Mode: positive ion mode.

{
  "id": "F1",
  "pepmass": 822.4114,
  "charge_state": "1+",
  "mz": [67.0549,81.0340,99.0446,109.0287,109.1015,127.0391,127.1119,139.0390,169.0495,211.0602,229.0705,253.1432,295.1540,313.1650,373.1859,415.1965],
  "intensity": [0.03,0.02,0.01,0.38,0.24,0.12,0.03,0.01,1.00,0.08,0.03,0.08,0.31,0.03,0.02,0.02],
  "label": ["","","","C6H5O2+","C8H13+","C6H7O3+","","","C8H9O4+","C10H11O5+","","C14H21O4+","C16H23O5+","","",""]
}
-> C38H64NO18+; most likely C38H60O18 as [M+NH4]+. No structure assigned. Estimated probability 0.93. Retention 438 s.

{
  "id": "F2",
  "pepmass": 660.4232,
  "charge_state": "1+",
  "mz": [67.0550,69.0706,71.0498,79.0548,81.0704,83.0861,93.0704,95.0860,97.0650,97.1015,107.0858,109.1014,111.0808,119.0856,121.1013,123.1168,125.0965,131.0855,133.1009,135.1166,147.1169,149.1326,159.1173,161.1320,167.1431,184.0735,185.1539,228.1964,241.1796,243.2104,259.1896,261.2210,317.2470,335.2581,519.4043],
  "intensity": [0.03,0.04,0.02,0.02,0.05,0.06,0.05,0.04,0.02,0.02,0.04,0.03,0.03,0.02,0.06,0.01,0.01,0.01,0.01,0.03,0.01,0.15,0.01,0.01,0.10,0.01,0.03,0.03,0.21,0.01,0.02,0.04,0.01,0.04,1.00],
  "label": ["","C5H9+","","","C6H9+","C6H11+","C7H9+","C7H11+","","","","","","","C9H13+","","","","","","","C11H17+","","","C11H19O+","","","","C14H25O3+","","","","","","C32H55O5+"]
}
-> The ion is C34H63NO9P+. Class: Glycerophospholipids. Estimated probability 0.92. Retention 439 s.

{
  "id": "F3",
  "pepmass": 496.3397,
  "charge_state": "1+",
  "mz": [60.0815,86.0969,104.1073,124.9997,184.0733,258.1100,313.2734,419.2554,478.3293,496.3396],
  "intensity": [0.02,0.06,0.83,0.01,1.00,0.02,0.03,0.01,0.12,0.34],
  "label": ["","C5H12N+","C5H14NO+","","C5H15NO4P+","","","","C24H49NO6P+ loss of H2O","C24H51NO7P+ (precursor)"]
}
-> Level 3: LPC 16:0 | C24H50NO7P | [M+H]+. Retention 442 s.

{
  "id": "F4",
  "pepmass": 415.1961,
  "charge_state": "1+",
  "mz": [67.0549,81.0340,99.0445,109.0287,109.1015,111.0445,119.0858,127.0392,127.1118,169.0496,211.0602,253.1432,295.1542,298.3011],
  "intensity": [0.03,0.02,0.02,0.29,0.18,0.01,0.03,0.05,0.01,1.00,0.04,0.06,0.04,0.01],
  "label": ["","","","C6H5O2+","C8H13+","","","C6H7O3+","","C8H9O4+","","C14H21O4+","",""]
}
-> The ion is C20H31O9+. Estimated probability 0.99. Retention 444 s.

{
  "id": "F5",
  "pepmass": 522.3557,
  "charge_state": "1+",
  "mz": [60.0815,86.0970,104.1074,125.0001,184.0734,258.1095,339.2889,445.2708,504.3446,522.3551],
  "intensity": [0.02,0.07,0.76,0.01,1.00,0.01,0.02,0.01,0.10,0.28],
  "label": ["","C5H12N+","C5H14NO+","","C5H15NO4P+","","","","C26H51NO6P+ loss of H2O","C26H53NO7P+ (precursor)"]
}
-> Fragments are those of a lysophosphatidylcholine. Mass fits LPC 18:1, C26H52NO7P, as [M+H]+. Retention 460 s.

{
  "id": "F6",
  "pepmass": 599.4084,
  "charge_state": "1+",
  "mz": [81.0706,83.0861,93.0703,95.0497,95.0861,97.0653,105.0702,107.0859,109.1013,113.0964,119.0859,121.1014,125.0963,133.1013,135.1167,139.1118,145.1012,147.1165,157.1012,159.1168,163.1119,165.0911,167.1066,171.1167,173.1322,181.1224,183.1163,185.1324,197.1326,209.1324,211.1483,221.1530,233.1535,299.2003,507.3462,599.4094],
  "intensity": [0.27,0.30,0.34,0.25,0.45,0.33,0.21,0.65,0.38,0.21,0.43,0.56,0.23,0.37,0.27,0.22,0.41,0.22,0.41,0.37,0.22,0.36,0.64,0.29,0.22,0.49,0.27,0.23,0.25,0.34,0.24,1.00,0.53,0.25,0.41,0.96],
  "label": ["C6H9+","C6H11+","C7H9+","C6H7O+","C7H11+","C6H9O+","C8H9+","C8H11+","C8H13+","C7H13O+","C9H11+","C9H13+","C8H13O+","C10H13+","C10H15+","C9H15O+","C11H13+","C11H15+","C12H13+","C12H15+","C11H15O+","C10H13O2+","C10H15O2+","C13H15+","C13H17+","C11H17O2+","C14H15+","C14H17+","C15H17+","C16H17+","C16H19+","C14H21O2+","C15H21O2+","C20H27O2+","C33H47O4+ loss of C7H8","C40H55O4+ (precursor)"]
}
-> The ion is C40H55O4+. Class: Prenol lipids. Estimated probability 0.91. Retention 461 s.

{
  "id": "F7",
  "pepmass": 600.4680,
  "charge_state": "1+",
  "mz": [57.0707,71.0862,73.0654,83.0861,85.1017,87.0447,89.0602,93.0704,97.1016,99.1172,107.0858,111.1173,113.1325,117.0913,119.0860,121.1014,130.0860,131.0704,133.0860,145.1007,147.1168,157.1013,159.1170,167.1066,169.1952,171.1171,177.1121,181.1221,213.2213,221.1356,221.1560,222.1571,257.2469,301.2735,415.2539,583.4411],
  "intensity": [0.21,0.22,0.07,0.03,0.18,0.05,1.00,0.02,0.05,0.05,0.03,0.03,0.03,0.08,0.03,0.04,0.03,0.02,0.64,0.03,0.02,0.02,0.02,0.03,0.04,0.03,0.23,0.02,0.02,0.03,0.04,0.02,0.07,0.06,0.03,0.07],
  "label": ["C4H9+","C5H11+","C4H9O+","C6H11+","C6H13+","C4H7O2+","C4H9O2+","","C7H13+","C7H15+","","C8H15+","C8H17+","C6H13O2+","","","","C6H11O3+","C6H13O3+","","","","","","C12H25+","","C8H17O4+","","C14H29O+","","","","C16H33O2+","C18H37O3+","C18H39O10+","C30H63O10+ loss of NH3"]
}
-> Level 2: Polidocanol | C30H62O10 | [M+NH4]+ | CCCCCCCCCCCCOCCOCCOCCOCCOCCOCCOCCOCCOCCO Chain, branch and double-bond positions are not determined. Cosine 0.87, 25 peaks. Retention 466 s.

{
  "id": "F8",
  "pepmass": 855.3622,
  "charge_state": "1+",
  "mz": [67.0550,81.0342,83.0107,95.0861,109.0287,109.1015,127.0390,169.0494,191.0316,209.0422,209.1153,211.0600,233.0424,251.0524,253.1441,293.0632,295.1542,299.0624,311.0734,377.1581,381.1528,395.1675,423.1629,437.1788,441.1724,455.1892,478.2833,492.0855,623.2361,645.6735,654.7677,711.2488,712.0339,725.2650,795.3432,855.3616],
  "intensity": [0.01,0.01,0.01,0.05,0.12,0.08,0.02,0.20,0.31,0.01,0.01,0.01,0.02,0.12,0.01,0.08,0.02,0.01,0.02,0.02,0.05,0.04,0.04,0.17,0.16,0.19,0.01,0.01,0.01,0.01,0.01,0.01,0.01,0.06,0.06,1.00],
  "label": ["","C5H5O+","","C7H11+","C6H5O2+","C8H13+","C6H7O3+","C8H9O4+","C8H8NaO4+","","","C10H11O5+","C10H10NaO5+","C10H12NaO6+","C14H21O4+","C12H14NaO7+","C16H23O5+","","C12H16NaO8+","C18H26NaO7+","C17H26NaO8+","C18H28NaO8+","C19H28NaO9+","C20H30NaO9+","C19H30NaO10+","C20H32NaO10+","","","","","","","","C32H46NaO17+","","C39H60NaO19+ (precursor)"]
}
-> C39H60NaO19+; most likely C39H60O19 as [M+Na]+. No structure assigned. Estimated probability 0.97. Retention 473 s.

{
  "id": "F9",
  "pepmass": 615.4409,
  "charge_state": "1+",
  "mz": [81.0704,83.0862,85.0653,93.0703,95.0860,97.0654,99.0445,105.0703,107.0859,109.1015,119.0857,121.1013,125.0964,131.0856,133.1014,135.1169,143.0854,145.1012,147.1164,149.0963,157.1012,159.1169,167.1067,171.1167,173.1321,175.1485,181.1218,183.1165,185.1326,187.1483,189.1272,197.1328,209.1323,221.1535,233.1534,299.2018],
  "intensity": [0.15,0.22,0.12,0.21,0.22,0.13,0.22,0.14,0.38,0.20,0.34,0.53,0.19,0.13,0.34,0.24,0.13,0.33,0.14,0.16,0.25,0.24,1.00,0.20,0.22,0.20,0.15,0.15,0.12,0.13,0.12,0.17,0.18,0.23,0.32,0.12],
  "label": ["C6H9+","C6H11+","C5H9O+","C7H9+","C7H11+","C6H9O+","C5H7O2+","C8H9+","C8H11+","C8H13+","C9H11+","C9H13+","C8H13O+","C10H11+","C10H13+","C10H15+","C11H11+","C11H13+","C11H15+","C10H13O+","C12H13+","C12H15+","C10H15O2+","C13H15+","C13H17+","C13H19+","C11H17O2+","C14H15+","C14H17+","C14H19+","C13H17O+","C15H17+","C16H17+","C14H21O2+","C15H21O2+","C20H27O2+"]
}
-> Best ion formula, uncertain: C41H59O4+. Estimated probability 0.69. Retention 475 s.

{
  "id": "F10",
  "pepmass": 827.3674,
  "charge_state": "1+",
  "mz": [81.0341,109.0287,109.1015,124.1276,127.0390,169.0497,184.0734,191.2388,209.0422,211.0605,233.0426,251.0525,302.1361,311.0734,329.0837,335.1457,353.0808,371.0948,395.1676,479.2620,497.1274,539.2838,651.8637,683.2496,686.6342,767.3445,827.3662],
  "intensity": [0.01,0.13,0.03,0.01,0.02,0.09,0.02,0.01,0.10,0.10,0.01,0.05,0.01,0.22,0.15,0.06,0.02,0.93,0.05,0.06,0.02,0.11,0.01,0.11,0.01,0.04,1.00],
  "label": ["","C6H5O2+","","","","C8H9O4+","","","C8H10NaO5+","C10H11O5+","","C10H12NaO6+","","C12H16NaO8+","C12H18NaO9+","","","C14H20NaO10+","C18H28NaO8+","C24H40NaO8+","","C26H44NaO10+","","","","","C38H60NaO18+ (precursor)"]
}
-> C38H60NaO18+; most likely C38H60O18 as [M+Na]+. No structure assigned. Estimated probability 0.92. Retention 478 s.

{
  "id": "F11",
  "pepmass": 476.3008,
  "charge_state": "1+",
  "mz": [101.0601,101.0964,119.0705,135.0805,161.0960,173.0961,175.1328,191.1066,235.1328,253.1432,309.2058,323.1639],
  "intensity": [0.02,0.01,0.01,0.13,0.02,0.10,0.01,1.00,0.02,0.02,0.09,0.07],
  "label": ["","","","C9H11O+","","C12H13O+","","C12H15O2+","","","C18H29O4+",""]
}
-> The ion is C27H42NO6+. Class: Benzene and substituted derivatives. Estimated probability 1.00. Retention 481 s.

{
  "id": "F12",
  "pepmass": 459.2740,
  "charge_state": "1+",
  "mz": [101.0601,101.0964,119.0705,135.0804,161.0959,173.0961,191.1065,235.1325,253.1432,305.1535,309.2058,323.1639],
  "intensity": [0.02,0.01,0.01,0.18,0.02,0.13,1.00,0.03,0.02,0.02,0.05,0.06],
  "label": ["","","","C9H11O+","","C12H13O+","C12H15O2+","","","","C18H29O4+",""]
}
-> The ion is C27H39O6+. Class: Benzene and substituted derivatives. Estimated probability 0.99. Retention 481 s.

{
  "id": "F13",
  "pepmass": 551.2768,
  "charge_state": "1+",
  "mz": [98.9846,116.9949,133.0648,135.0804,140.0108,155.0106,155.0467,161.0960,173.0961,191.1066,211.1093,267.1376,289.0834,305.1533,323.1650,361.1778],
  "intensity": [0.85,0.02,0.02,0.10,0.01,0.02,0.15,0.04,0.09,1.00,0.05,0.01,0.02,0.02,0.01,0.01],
  "label": ["H4O4P+","","","C9H11O+","","","C4H12O4P+","","C12H13O+","C12H15O2+","C8H20O4P+","","","","",""]
}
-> The ion is C29H44O8P+. Estimated probability 0.91. Retention 483 s.

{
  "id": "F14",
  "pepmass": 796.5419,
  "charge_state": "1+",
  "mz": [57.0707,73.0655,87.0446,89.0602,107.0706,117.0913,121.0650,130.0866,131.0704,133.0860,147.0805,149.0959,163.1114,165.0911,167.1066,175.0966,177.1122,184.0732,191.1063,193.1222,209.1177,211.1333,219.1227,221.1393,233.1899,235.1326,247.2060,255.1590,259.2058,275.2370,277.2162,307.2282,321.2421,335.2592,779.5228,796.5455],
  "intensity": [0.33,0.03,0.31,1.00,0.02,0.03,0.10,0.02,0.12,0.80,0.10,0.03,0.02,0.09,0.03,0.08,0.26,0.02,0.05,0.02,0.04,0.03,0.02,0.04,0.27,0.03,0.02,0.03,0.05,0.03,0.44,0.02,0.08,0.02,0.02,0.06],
  "label": ["C4H9+","","C4H7O2+","C4H9O2+","","","C8H9O+","","C6H11O3+","C6H13O3+","C10H11O+","","","C10H13O2+","","C8H15O4+","C8H17O4+","","C12H15O2+","","C12H17O3+","","","C10H21O5+","C16H25O+","","","","C18H27O+","","C18H29O2+","","C20H33O3+","","","C40H78NO14+ (precursor)"]
}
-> C40H78NO14+; most likely C40H74O14 as [M+NH4]+. No structure assigned. Estimated probability 0.98. Retention 483 s.
Possible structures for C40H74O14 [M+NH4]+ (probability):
48% Triton X-100.13, CC(C)(C)CC(C)(C)c1ccc(OCCOCCOCCOCCOCCOCCOCCOCCOCCOCCOCCOCCOCCO)cc1
15% CCCCCCCCc1ccc(OCCOCCOCCOCCOCCOCCOCCOCCOCCOCCOCCOCCOCCO)cc1
37% none of these

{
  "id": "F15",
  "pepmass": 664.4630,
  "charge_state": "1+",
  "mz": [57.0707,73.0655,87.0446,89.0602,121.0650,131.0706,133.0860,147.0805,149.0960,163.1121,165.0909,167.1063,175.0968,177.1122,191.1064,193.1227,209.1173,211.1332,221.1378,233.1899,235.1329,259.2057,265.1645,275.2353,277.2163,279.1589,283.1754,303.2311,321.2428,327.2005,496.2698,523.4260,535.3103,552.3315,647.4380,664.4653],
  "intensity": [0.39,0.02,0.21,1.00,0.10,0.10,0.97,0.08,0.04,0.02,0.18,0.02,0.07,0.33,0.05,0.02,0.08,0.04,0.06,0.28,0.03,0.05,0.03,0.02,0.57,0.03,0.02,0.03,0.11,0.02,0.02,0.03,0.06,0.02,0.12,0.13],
  "label": ["C4H9+","","C4H7O2+","C4H9O2+","C8H9O+","C6H11O3+","C6H13O3+","C10H11O+","C10H13O+","C11H15O+","C10H13O2+","","C8H15O4+","C8H17O4+","C12H15O2+","C12H17O2+","C12H17O3+","C12H19O3+","C10H21O5+","","","","","","C18H29O2+","","","","C20H33O3+","","","","","","C34H63O11+ loss of NH3","C34H66NO11+ (precursor)"]
}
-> Level 3: related to the [M+NH4]+ ion of Nonoxynol-9, CCCCCCCCCc1ccc(OCCOCCOCCOCCOCCOCCOCCOCCOCCO)cc1, with +CH2O (+30.0106 Da). 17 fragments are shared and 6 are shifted. That gives C34H62O11 ([M+NH4]+). The scaffold is a hypothesis. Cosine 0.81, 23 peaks. Retention 487 s.

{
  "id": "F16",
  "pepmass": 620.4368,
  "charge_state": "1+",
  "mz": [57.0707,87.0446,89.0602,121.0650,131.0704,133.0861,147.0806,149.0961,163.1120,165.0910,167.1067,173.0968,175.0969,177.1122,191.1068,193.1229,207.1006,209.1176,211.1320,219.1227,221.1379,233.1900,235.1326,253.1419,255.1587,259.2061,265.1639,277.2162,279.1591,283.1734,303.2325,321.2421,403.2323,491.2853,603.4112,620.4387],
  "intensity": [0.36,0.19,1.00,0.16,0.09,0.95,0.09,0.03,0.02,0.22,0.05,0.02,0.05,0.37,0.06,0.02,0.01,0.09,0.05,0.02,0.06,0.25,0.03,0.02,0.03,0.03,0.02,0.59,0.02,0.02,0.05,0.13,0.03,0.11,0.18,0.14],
  "label": ["C4H9+","C4H7O2+","C4H9O2+","C8H9O+","C6H11O3+","C6H13O3+","C10H11O+","C10H13O+","C11H15O+","C10H13O2+","","","C8H15O4+","C8H17O4+","C12H15O2+","C12H17O2+","","C12H17O3+","","","C10H21O5+","C16H25O+","","","","C18H27O+","","C18H29O2+","","","","C20H33O3+","","C24H43O10+","C32H59O10+ loss of NH3","C32H62NO10+ (precursor)"]
}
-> Level 3: related to the [M+NH4]+ ion of Nonoxynol-9, CCCCCCCCCc1ccc(OCCOCCOCCOCCOCCOCCOCCOCCOCCO)cc1, with -CH2 (-14.0157 Da). (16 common, 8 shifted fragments) Formula C32H58O10, [M+NH4]+. Reads as one CH2 fewer (demethylated form or lower homolog). Treat the relationship as a lead only. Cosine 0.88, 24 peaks. Retention 488 s.

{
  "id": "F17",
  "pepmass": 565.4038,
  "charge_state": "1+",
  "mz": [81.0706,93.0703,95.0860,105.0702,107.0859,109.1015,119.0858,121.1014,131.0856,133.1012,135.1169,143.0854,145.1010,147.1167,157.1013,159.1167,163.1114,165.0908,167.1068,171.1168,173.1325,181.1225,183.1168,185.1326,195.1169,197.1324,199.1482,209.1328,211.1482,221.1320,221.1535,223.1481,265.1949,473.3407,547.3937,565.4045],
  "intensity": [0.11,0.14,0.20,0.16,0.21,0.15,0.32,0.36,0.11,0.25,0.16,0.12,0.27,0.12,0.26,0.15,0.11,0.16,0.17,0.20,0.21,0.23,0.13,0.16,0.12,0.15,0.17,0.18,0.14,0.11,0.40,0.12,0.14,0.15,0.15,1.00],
  "label": ["C6H9+","C7H9+","C7H11+","C8H9+","C8H11+","C8H13+","C9H11+","C9H13+","C10H11+","C10H13+","C10H15+","C11H11+","C11H13+","C11H15+","C12H13+","C12H15+","C11H15O+","C10H13O2+","C10H15O2+","C13H15+","C13H17+","C11H17O2+","C14H15+","C14H17+","C15H15+","C15H17+","C15H19+","C16H17+","C16H19+","C17H17+","C14H21O2+","C17H19+","C20H25+","C33H45O2+ loss of C7H8","C40H51O+ loss of H2O","C40H53O2+ (precursor)"]
}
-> The ion is C40H53O2+. Class: Prenol lipids. Estimated probability 0.99. Retention 491 s.

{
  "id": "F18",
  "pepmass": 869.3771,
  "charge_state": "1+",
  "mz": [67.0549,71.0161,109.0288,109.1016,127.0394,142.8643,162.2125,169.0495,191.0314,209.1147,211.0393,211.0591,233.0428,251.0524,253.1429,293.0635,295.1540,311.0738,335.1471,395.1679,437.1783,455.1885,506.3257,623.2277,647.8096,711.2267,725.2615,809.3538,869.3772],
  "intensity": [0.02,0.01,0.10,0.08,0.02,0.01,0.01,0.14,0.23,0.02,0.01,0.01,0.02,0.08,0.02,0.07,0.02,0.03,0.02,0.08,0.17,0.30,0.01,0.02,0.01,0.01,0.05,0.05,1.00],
  "label": ["C5H7+","","C6H5O2+","C8H13+","C6H7O3+","","","C8H9O4+","C8H8NaO4+","C10H18NaO3+","","","C10H10NaO5+","C10H12NaO6+","C14H21O4+","C12H14NaO7+","C16H23O5+","C12H16NaO8+","C16H24NaO6+","C18H28NaO8+","C20H30NaO9+","C20H32NaO10+","","","","","C32H46NaO17+","","C40H62NaO19+ (precursor)"]
}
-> C40H62NaO19+; most likely C40H62O19 as [M+Na]+. No structure assigned. Estimated probability 0.95. Retention 493 s.

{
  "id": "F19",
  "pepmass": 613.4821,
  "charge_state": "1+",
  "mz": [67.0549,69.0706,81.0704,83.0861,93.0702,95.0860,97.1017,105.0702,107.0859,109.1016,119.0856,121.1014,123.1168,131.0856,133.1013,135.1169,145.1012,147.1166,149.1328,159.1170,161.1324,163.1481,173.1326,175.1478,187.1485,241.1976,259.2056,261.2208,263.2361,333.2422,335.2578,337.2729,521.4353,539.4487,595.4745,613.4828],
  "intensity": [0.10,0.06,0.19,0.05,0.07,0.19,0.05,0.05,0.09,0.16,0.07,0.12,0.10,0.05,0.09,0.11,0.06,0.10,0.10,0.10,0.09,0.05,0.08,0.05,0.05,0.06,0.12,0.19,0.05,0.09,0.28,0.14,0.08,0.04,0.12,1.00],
  "label": ["C5H7+","C5H9+","C6H9+","C6H11+","C7H9+","C7H11+","C7H13+","C8H9+","C8H11+","C8H13+","C9H11+","C9H13+","C9H15+","C10H11+","C10H13+","C10H15+","C11H13+","C11H15+","C11H17+","C12H15+","C12H17+","C12H19+","C13H17+","C13H19+","C14H19+","","C18H27O+","C18H29O+","","C21H33O3+","C21H35O3+","","C36H57O2+ loss of C3H8O3","","","C39H65O5+ (precursor)"]
}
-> C39H65O5+; most likely C39H64O5 as [M+H]+. No structure assigned. Class: Glycerolipids. Estimated probability 0.98. Retention 493 s.

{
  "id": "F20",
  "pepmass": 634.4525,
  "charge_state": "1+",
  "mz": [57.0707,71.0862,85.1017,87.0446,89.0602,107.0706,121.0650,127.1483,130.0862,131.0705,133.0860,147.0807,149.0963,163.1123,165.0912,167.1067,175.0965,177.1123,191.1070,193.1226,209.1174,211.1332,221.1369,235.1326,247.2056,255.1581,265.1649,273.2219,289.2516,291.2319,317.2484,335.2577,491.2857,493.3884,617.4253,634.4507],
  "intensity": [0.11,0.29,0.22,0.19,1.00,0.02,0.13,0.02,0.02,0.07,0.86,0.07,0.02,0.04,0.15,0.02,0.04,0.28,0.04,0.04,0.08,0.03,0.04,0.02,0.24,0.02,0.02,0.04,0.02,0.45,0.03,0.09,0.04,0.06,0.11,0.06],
  "label": ["C4H9+ (*CCCC)","C5H11+ (*CCCCC)","C6H13+ (*CCCCCC)","C4H7O2+","C4H9O2+ (*CCOCCO)","C4H11O3+ (*OCCOCCO)","C8H9O+","","","C6H11O3+","C6H13O3+ (*CCOCCOCCO)","C10H11O+","C10H13O+","C11H15O+","C10H13O2+","","C8H15O4+","C8H17O4+ (*CCOCCOCCOCCO)","C12H15O2+","C12H17O2+","C12H17O3+","C12H19O3+","","","C17H27O+ (*CCOc1ccc(CCCCCCCCC)cc1)","","","C19H29O+","","C19H31O2+ (*CCOCCOc1ccc(CCCCCCCCC)cc1)","","C21H35O3+ (*CCOCCOCCOc1ccc(CCCCCCCCC)cc1)","C24H43O10+ (*c1ccc(OCCOCCOCCOCCOCCOCCOCCOCCOCCO)cc1)","","C33H61O10+ loss of NH3","C33H64NO10+ (precursor)"]
}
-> Neutral formula C33H60O10 ([M+NH4]+); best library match Nonoxynol-9, SMILES CCCCCCCCCc1ccc(OCCOCCOCCOCCOCCOCCOCCOCCOCCO)cc1. Belongs to Benzenoids > Phenol ethers. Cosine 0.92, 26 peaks. Retention 507 s.

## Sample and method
Species: Kerria japonica
Acquired on: Orbitrap Fusion
Preparation in this study: Methanolic extracts of plant tissue analysed on an Orbitrap Fusion mass spectrometer.
Extract: methanol
Method: Orbitrap Fusion
Material: leaf
Study: Moroidin producing plant extracts
MassIVE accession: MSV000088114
